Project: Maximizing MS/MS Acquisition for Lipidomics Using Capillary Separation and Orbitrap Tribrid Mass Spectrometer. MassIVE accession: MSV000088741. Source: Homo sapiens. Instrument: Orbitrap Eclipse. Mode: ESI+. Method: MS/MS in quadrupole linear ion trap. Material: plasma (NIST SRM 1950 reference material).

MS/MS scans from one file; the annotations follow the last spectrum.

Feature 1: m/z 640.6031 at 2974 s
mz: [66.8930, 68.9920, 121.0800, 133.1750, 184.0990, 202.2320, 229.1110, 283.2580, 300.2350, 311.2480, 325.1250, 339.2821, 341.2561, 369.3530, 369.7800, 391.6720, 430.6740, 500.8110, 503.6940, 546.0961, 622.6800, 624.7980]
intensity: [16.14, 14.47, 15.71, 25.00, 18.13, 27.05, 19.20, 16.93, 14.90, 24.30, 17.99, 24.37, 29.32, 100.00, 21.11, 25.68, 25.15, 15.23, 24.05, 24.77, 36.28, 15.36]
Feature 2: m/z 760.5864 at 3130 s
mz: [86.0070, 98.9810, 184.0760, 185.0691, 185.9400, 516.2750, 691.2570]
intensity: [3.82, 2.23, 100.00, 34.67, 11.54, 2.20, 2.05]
annotation: [null, null, "C12H10NO+", null, null, null, null]
Feature 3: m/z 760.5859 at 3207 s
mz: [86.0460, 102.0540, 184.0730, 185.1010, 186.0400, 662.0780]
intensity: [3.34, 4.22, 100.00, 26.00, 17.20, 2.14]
annotation: [null, "C4H8NO2+", "C5H15NO4P+", null, "C7H8NO5+", null]
Feature 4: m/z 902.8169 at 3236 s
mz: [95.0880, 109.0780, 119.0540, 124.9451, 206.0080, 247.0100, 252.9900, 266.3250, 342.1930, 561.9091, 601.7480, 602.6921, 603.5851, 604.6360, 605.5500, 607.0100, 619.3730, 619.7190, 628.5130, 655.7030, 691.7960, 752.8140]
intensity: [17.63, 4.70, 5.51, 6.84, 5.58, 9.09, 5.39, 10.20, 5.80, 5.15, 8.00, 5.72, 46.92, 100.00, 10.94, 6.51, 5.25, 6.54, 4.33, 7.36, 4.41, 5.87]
annotation: [null, null, null, null, null, null, null, null, null, null, null, null, null, "C41H82NO+", "C39H73O4+", null, null, null, null, null, null, null]
Feature 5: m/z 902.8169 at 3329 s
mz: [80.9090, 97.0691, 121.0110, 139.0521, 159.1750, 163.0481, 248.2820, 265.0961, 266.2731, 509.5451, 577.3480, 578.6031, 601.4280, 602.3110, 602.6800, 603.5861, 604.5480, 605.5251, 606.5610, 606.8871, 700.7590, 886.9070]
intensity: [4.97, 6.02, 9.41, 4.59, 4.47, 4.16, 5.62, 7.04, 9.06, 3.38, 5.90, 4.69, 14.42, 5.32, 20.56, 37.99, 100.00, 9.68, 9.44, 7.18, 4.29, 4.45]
annotation: [null, null, null, null, null, null, null, null, null, null, null, null, null, null, null, null, "C35H74NO6+", null, null, null, null, null]

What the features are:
1 (640.6031): cholesteryl ester; CE 16:1; C43H74O2; [M+NH4]+.
2 (760.5864): C42H83NO8P+; most likely C42H82NO8P as [M+H]+. No structure assigned. Likely class: Glycerophospholipids.
3 (760.5859): Lipid: PC 34:1 (C42H82NO8P, [M+H]+). Only the total of carbons and double bonds is known.
4 (902.8169): The ion is C57H108NO6+. Likely class: Glycerolipids. (p = 0.97)
5 (902.8169): The ion is C57H108NO6+. Likely class: Glycerolipids.
